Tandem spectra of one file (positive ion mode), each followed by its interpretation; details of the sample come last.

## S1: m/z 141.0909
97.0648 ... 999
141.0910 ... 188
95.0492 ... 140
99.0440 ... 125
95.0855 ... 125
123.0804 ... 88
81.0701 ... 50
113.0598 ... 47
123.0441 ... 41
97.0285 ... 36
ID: Composition C8H13O2+; not identified further. Elutes at 0.7 min.
Peaks:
- 81.0701 C6H9+ (C2H4O2 lost)
- 95.0492 C6H7O+ (C2H6O lost)
- 95.0855 C7H11+ (CH2O2 lost)
- 97.0648 C6H9O+ (C2H4O lost)
- 99.0440 C5H7O2+ (C3H6 lost)
- 113.0598 C6H9O2+ (C2H4 lost)
- 123.0804 C8H11O+ (H2O lost)
- 141.0910 precursor

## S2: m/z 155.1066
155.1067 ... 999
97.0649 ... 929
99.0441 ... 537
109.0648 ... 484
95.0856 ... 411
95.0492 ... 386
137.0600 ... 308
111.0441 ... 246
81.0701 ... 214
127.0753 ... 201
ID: Likely formula C9H14O2 ([M+H]+, ion C9H15O2+). Elutes at 0.7 min.
Peaks:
- 81.0701 C6H9+ (C3H6O2 lost)
- 95.0492 C6H7O+ (C3H8O lost)
- 95.0856 C7H11+ (C2H4O2 lost)
- 97.0649 C6H9O+ (C3H6O lost)
- 99.0441 C5H7O2+ (C4H8 lost)
- 109.0648 C7H9O+ (C2H6O lost)
- 111.0441 C6H7O2+ (C3H8 lost)
- 127.0753 C7H11O2+ (C2H4 lost)
- 155.1067 precursor

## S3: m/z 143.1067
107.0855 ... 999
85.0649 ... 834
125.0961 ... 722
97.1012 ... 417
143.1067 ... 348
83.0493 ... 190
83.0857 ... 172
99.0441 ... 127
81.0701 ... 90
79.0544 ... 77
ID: Likely formula C8H14O2 ([M+H]+, ion C8H15O2+). Elutes at 0.8 min.
Peaks:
- 79.0544 C6H7+ (C2H8O2 lost)
- 81.0701 C6H9+ (C2H6O2 lost)
- 83.0493 C5H7O+ (C3H8O lost)
- 83.0857 C6H11+ (C2H4O2 lost)
- 85.0649 C5H9O+ (C3H6O lost)
- 97.1012 C7H13+ (CH2O2 lost)
- 99.0441 C5H7O2+ (C3H8 lost)
- 107.0855 C8H11+ (2 H2O lost)
- 125.0961 C8H13O+ (H2O lost)
- 143.1067 precursor

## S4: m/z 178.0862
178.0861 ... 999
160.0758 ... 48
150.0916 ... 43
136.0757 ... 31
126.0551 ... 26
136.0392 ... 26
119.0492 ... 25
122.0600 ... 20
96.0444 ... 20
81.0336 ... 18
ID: Composition C10H12NO2+; not identified further. Elutes at 0.8 min.
Peaks:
- 81.0336 C5H5O+ (C5H7NO lost)
- 96.0444 C5H6NO+ (C5H6O lost)
- 119.0492 C8H7O+ (C2H5NO lost)
- 122.0600 C7H8NO+ (C3H4O lost)
- 126.0551 C6H8NO2+ (C4H4 lost)
- 136.0392 C7H6NO2+ (C3H6 lost)
- 136.0757 C8H10NO+ (C2H2O lost)
- 150.0916 C9H12NO+ (CO lost)
- 160.0758 C10H10NO+ (H2O lost)
- 178.0861 precursor

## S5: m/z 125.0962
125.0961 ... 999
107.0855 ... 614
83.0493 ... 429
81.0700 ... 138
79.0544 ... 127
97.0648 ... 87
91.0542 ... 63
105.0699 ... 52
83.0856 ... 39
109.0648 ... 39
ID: Composition C8H13O+; not identified further. Class: Organooxygen compounds. Elutes at 0.8 min.
Peaks:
- 79.0544 C6H7+ (C2H6O lost)
- 81.0700 C6H9+ (C2H4O lost)
- 83.0493 C5H7O+ (C3H6 lost)
- 83.0856 C6H11+ (C2H2O lost)
- 91.0542 C7H7+ (CH6O lost)
- 97.0648 C6H9O+ (C2H4 lost)
- 107.0855 C8H11+ (H2O lost)
- 109.0648 C7H9O+ (CH4 lost)
- 125.0961 precursor

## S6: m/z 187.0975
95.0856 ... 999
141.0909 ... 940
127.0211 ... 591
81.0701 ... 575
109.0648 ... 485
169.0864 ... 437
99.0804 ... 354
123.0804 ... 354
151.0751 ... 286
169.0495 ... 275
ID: Likely formula C9H14O4 ([M+H]+, ion C9H15O4+). Elutes at 0.8 min.
Peaks:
- 81.0701 C6H9+
- 95.0856 C7H11+ (C2H4O4 lost)
- 99.0804 C6H11O+ (C3H4O3 lost)
- 109.0648 C7H9O+ (C2H6O3 lost)
- 123.0804 C8H11O+ (CH2O2 + H2O lost)
- 141.0909 C8H13O2+ (CH2O2 lost)
- 151.0751 C9H11O2+ (2 H2O lost)
- 169.0864 C9H13O3+ (H2O lost)

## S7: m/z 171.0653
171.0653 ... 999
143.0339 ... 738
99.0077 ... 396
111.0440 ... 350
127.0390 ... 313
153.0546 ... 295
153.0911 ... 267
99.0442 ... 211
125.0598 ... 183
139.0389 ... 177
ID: Ion C8H11O4+; neutral C8H10O4, RDBE 4; structure open. Elutes at 0.8 min.
Peaks:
- 99.0077 C4H3O3+ (C4H8O lost)
- 99.0442 C5H7O2+ (C3H4O2 lost)
- 111.0440 C6H7O2+ (C2H4O2 lost)
- 125.0598 C7H9O2+ (CH2O2 lost)
- 127.0390 C6H7O3+ (C2H4O lost)
- 139.0389 C7H7O3+ (CH4O lost)
- 143.0339 C6H7O4+ (C2H4 lost)
- 153.0546 C8H9O3+ (H2O lost)
- 171.0653 precursor

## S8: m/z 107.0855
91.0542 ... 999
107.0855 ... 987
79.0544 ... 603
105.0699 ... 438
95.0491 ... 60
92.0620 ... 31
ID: Composition C8H11+; not identified further. Elutes at 0.9 min.
Ranked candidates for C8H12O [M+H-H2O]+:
- 2,5-dimethylcyclohexa-2,4-dien-1-ol, CC1=CC=C(C)C(O)C1: 0.07
- 1,5-dimethylcyclohexa-2,4-dien-1-ol, CC1=CC=CC(C)(O)C1: 0.06
- 1,4-dimethylcyclohexa-2,4-dien-1-ol, CC1=CCC(C)(O)C=C1: 0.05
- other: 0.82
Peaks:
- 79.0544 C6H7+ (C2H4 lost)
- 91.0542 C7H7+ (CH4 lost)
- 107.0855 precursor

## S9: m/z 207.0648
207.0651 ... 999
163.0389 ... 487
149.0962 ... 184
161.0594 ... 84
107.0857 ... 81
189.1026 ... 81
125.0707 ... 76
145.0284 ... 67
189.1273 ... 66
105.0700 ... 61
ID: Composition C11H11O4+; not identified further. Possibly formed in the source. Elutes at 1.0 min.
Peaks:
- 105.0700 C8H9+
- 107.0857 C8H11+ (C3O4 lost)
- 145.0284 C9H5O2+ (C2H6O2 lost)
- 161.0594 C10H9O2+ (CH2O2 lost)
- 163.0389 C9H7O3+ (C2H4O lost)
- 207.0651 precursor

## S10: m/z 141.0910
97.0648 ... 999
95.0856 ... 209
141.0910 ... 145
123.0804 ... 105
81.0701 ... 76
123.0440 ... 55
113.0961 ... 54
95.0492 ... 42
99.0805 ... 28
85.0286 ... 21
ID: Composition C8H13O2+; not identified further. Elutes at 1.1 min.
Peaks:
- 81.0701 C6H9+ (C2H4O2 lost)
- 95.0492 C6H7O+ (C2H6O lost)
- 95.0856 C7H11+ (CH2O2 lost)
- 97.0648 C6H9O+ (C2H4O lost)
- 113.0961 C7H13O+ (CO lost)
- 123.0804 C8H11O+ (H2O lost)
- 141.0910 precursor

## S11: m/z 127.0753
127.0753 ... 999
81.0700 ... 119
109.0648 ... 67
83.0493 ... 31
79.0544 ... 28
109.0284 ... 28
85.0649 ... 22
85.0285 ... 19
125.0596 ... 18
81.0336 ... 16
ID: Composition C7H11O2+; not identified further. Elutes at 1.1 min.
Peaks:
- 79.0544 C6H7+ (CH4O2 lost)
- 81.0336 C5H5O+ (C2H6O lost)
- 81.0700 C6H9+ (CH2O2 lost)
- 83.0493 C5H7O+ (C2H4O lost)
- 85.0285 C4H5O2+ (C3H6 lost)
- 85.0649 C5H9O+ (C2H2O lost)
- 109.0648 C7H9O+ (H2O lost)
- 127.0753 precursor

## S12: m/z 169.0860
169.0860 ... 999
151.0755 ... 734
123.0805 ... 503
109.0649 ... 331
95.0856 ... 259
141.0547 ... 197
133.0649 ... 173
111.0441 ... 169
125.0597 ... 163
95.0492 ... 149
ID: Composition C9H13O3+; not identified further. Elutes at 1.1 min.
Peaks:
- 95.0492 C6H7O+ (C3H6O2 lost)
- 95.0856 C7H11+ (C2H2O3 lost)
- 109.0649 C7H9O+ (C2H4O2 lost)
- 111.0441 C6H7O2+ (C3H6O lost)
- 123.0805 C8H11O+ (CH2O2 lost)
- 125.0597 C7H9O2+ (C2H4O lost)
- 133.0649 C9H9O+ (2 H2O lost)
- 141.0547 C7H9O3+ (C2H4 lost)
- 151.0755 C9H11O2+ (H2O lost)
- 169.0860 precursor

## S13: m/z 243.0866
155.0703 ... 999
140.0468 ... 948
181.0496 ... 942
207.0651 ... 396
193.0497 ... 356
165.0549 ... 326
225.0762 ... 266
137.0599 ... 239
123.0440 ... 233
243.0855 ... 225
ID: C11H15O6+ fits the precursor and fragments; [M+H]+ of C11H14O6. Structure not assigned. Elutes at 1.1 min.
Peaks:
- 123.0440 C7H7O2+
- 137.0599 C8H9O2+
- 140.0468 C7H8O3+•
- 155.0703 C8H11O3+ (C3H4O3 lost)
- 165.0549 C9H9O3+ (C2H6O3 lost)
- 181.0496 C9H9O4+ (C2H6O2 lost)
- 193.0497 C10H9O4+ (CH6O2 lost)
- 207.0651 C11H11O4+ (2 H2O lost)
- 225.0762 C11H13O5+ (H2O lost)
- 243.0855 precursor

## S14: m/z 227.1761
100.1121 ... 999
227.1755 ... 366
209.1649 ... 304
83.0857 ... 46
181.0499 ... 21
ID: Composition C12H23N2O2+; not identified further. Elutes at 1.2 min.
Peaks:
- 83.0857 C6H11+
- 100.1121 C6H14N+
- 209.1649 C12H21N2O+ (H2O lost)
- 227.1755 precursor

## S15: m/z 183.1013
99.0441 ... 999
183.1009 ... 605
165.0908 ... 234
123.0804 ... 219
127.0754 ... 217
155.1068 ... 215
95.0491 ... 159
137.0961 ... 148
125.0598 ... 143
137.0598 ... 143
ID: Composition C10H15O3+; not identified further. Elutes at 1.2 min.
Peaks:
- 95.0491 C6H7O+ (C4H8O2 lost)
- 99.0441 C5H7O2+ (C5H8O lost)
- 123.0804 C8H11O+ (C2H4O2 lost)
- 125.0598 C7H9O2+ (C3H6O lost)
- 127.0754 C7H11O2+ (C3H4O lost)
- 137.0598 C8H9O2+ (C2H6O lost)
- 137.0961 C9H13O+ (CH2O2 lost)
- 155.1068 C9H15O2+ (CO lost)
- 165.0908 C10H13O2+ (H2O lost)
- 183.1009 precursor

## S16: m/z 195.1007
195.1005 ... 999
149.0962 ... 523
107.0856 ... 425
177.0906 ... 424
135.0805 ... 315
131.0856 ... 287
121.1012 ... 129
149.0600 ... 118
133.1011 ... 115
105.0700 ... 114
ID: Composition C11H15O3+; not identified further. Elutes at 1.2 min.
Peaks:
- 105.0700 C8H9+ (C3H6O3 lost)
- 107.0856 C8H11+ (C3H4O3 lost)
- 121.1012 C9H13+ (C2H2O3 lost)
- 131.0856 C10H11+ (CH2O2 + H2O lost)
- 133.1011 C10H13+ (CH2O3 lost)
- 135.0805 C9H11O+ (C2H4O2 lost)
- 149.0600 C9H9O2+ (C2H6O lost)
- 149.0962 C10H13O+ (CH2O2 lost)
- 177.0906 C11H13O2+ (H2O lost)
- 195.1005 precursor

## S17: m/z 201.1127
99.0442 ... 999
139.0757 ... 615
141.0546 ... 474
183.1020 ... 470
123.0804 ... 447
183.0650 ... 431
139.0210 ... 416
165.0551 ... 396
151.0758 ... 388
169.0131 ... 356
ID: Composition C10H17O4+; not identified further. Elutes at 1.3 min.
Peaks:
- 99.0442 C5H7O2+
- 123.0804 C8H11O+ (C2H6O3 lost)
- 139.0757 C8H11O2+ (C2H6O2 lost)
- 141.0546 C7H9O3+ (C3H8O lost)
- 151.0758 C9H11O2+ (CH6O2 lost)
- 183.1020 C10H15O3+ (H2O lost)

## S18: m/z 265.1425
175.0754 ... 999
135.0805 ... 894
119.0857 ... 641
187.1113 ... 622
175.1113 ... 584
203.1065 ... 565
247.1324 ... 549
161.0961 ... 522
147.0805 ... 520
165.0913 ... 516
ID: Composition C15H21O4+; not identified further. Elutes at 1.3 min.
Peaks:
- 119.0857 C9H11+
- 135.0805 C9H11O+
- 147.0805 C10H11O+
- 161.0961 C11H13O+
- 165.0913 C10H13O2+
- 175.0754 C11H11O2+ (C4H10O2 lost)
- 175.1113 C12H15O+ (C3H6O3 lost)
- 187.1113 C13H15O+ (C2H6O3 lost)
- 203.1065 C13H15O2+ (C2H6O2 lost)
- 247.1324 C15H19O3+ (H2O lost)

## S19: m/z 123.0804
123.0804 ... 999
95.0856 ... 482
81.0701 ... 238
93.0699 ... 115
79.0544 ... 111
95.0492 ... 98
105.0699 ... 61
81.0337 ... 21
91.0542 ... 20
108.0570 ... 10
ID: Composition C8H11O+; not identified further. Elutes at 1.3 min.
Peaks:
- 79.0544 C6H7+ (C2H4O lost)
- 81.0337 C5H5O+ (C3H6 lost)
- 81.0701 C6H9+ (C2H2O lost)
- 91.0542 C7H7+ (CH4O lost)
- 93.0699 C7H9+ (CH2O lost)
- 95.0492 C6H7O+ (C2H4 lost)
- 95.0856 C7H11+ (CO lost)
- 105.0699 C8H9+ (H2O lost)
- 123.0804 precursor

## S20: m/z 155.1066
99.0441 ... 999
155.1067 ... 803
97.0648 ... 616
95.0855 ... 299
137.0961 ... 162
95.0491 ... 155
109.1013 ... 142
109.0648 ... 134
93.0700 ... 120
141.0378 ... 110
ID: Composition C9H15O2+; not identified further. Elutes at 1.4 min.
Peaks:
- 93.0700 C7H9+ (C2H6O2 lost)
- 95.0491 C6H7O+ (C3H8O lost)
- 95.0855 C7H11+ (C2H4O2 lost)
- 97.0648 C6H9O+ (C3H6O lost)
- 99.0441 C5H7O2+ (C4H8 lost)
- 109.0648 C7H9O+ (C2H6O lost)
- 109.1013 C8H13+ (CH2O2 lost)
- 137.0961 C9H13O+ (H2O lost)
- 155.1067 precursor

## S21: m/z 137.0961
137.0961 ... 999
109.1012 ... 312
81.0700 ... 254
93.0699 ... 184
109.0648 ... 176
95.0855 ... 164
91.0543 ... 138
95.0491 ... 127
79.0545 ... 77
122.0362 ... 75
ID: Composition C9H13O+; not identified further. May be an in-source fragment of S20. Elutes at 1.4 min.
Peaks:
- 79.0545 C6H7+ (C3H6O lost)
- 81.0700 C6H9+ (C3H4O lost)
- 91.0543 C7H7+ (C2H6O lost)
- 93.0699 C7H9+ (C2H4O lost)
- 95.0491 C6H7O+ (C3H6 lost)
- 95.0855 C7H11+ (C2H2O lost)
- 109.0648 C7H9O+ (C2H4 lost)
- 109.1012 C8H13+ (CO lost)
- 137.0961 precursor

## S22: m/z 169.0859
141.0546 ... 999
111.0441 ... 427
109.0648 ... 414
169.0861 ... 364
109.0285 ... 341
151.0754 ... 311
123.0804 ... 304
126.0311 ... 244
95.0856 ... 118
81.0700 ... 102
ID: Composition C9H13O3+; not identified further. Elutes at 1.5 min.
Peaks:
- 81.0700 C6H9+ (C3H4O3 lost)
- 95.0856 C7H11+ (C2H2O3 lost)
- 109.0285 C6H5O2+ (C3H8O lost)
- 109.0648 C7H9O+ (C2H4O2 lost)
- 111.0441 C6H7O2+ (C3H6O lost)
- 123.0804 C8H11O+ (CH2O2 lost)
- 126.0311 C6H6O3+•
- 141.0546 C7H9O3+ (C2H4 lost)
- 151.0754 C9H11O2+ (H2O lost)
- 169.0861 precursor

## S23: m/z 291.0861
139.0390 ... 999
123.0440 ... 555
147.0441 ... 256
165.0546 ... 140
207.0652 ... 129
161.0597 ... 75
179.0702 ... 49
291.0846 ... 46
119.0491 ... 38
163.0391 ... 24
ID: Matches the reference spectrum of epicatechin. Formula C15H14O6, ion [M+H]+, structure Oc1cc(O)c2c(c1)OC(c1ccc(O)c(O)c1)C(O)C2. Alternative with the same formula: 3`,4,4`,5,7-Pentahydroxyflavan (Oc1cc(O)c2c(c1)OC(c1ccc(O)c(O)c1)CC2O). Belongs to Phenylpropanoids and polyketides > Flavonoids. Elutes at 1.6 min.
Peaks:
- 119.0491 C8H7O+
- 123.0440 C7H7O2+
- 139.0390 C7H7O3+
- 147.0441 C9H7O2+
- 161.0597 C10H9O2+
- 163.0391 C9H7O3+
- 165.0546 C9H9O3+
- 179.0702 C10H11O3+
- 207.0652 C11H11O4+ (C4H4O2 lost)
- 291.0846 precursor

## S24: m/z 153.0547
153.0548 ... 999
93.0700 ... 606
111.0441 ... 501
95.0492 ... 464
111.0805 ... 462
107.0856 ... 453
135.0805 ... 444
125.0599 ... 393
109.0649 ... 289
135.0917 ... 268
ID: Composition C8H9O3+; not identified further. Elutes at 1.7 min.
Peaks:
- 95.0492 C6H7O+ (C2H2O2 lost)
- 109.0649 C7H9O+ (CO2 lost)
- 111.0441 C6H7O2+ (C2H2O lost)
- 125.0599 C7H9O2+ (CO lost)
- 153.0548 precursor

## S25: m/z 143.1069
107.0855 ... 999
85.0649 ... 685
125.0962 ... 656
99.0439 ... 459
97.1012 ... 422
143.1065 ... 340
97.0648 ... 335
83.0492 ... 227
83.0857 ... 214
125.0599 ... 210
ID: Likely formula C8H14O2 ([M+H]+, ion C8H15O2+). Elutes at 1.7 min.
Peaks:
- 83.0492 C5H7O+ (C3H8O lost)
- 83.0857 C6H11+ (C2H4O2 lost)
- 85.0649 C5H9O+ (C3H6O lost)
- 97.0648 C6H9O+ (C2H6O lost)
- 97.1012 C7H13+ (CH2O2 lost)
- 99.0439 C5H7O2+ (C3H8 lost)
- 107.0855 C8H11+ (2 H2O lost)
- 125.0962 C8H13O+ (H2O lost)
- 143.1065 precursor

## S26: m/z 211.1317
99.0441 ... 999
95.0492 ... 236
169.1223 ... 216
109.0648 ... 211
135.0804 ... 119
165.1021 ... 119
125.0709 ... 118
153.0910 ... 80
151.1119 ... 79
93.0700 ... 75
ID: Composition C12H19O3+; not identified further. Elutes at 1.9 min.
Peaks:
- 93.0700 C7H9+
- 95.0492 C6H7O+
- 99.0441 C5H7O2+
- 109.0648 C7H9O+
- 135.0804 C9H11O+ (C3H8O2 lost)
- 151.1119 C10H15O+ (C2H4O2 lost)
- 153.0910 C9H13O2+ (C3H6O lost)
- 169.1223 C10H17O2+ (C2H2O lost)

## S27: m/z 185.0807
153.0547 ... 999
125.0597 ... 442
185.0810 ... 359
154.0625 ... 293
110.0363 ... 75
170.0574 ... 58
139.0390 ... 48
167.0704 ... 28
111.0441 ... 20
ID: Neutral formula C9H12O4 ([M+H]+); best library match 3,4,5-Trimethoxyphenol, SMILES COc1cc(O)cc(OC)c1OC. Belongs to Phenols. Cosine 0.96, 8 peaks. Elutes at 1.9 min.
Peaks:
- 111.0441 C6H7O2+ (C3H6O2 lost)
- 125.0597 C7H9O2+ (C2H4O2 lost)
- 139.0390 C7H7O3+ (C2H6O lost)
- 153.0547 C8H9O3+ (CH4O lost)
- 154.0625 C8H10O3+•
- 185.0810 precursor

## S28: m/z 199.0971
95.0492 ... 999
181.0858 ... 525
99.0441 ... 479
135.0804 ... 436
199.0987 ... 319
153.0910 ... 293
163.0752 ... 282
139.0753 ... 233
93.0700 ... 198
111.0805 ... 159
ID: Likely formula C10H14O4 ([M+H]+, ion C10H15O4+). Elutes at 2.0 min.
Peaks:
- 93.0700 C7H9+
- 95.0492 C6H7O+
- 99.0441 C5H7O2+
- 111.0805 C7H11O+ (C3H4O3 lost)
- 135.0804 C9H11O+ (CH2O2 + H2O lost)
- 139.0753 C8H11O2+ (C2H4O2 lost)
- 153.0910 C9H13O2+ (CH2O2 lost)
- 163.0752 C10H11O2+ (2 H2O lost)
- 181.0858 C10H13O3+ (H2O lost)
- 199.0987 precursor

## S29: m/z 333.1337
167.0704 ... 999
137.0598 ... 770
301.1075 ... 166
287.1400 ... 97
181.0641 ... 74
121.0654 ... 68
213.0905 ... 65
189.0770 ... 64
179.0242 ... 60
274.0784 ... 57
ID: Composition C18H21O6+; not identified further. Elutes at 2.0 min.
Peaks:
- 121.0654 C8H9O+
- 137.0598 C8H9O2+
- 167.0704 C9H11O3+
- 181.0641 C13H9O+
- 213.0905 C14H13O2+
- 301.1075 C17H17O5+ (CH4O lost)

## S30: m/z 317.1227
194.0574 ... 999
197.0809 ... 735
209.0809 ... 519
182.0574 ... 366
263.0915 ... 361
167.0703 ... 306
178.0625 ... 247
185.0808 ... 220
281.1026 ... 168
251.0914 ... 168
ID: Likely formula C14H20O8 ([M+H]+, ion C14H21O8+). Elutes at 2.1 min.
Peaks:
- 167.0703 C9H11O3+
- 178.0625 C10H10O3+•
- 182.0574 C9H10O4+•
- 185.0808 C9H13O4+
- 194.0574 C10H10O4+•
- 197.0809 C10H13O4+
- 209.0809 C11H13O4+
- 251.0914 C13H15O5+ (CH6O3 lost)
- 263.0915 C14H15O5+ (3 H2O lost)
- 281.1026 C14H17O6+ (2 H2O lost)

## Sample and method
Source given for the study: Homo sapiens
Instrument: Q Exactive
Material: surface swab
Setting: house
Extract: ethanol
Project: Homechem LCMS data
Keywords: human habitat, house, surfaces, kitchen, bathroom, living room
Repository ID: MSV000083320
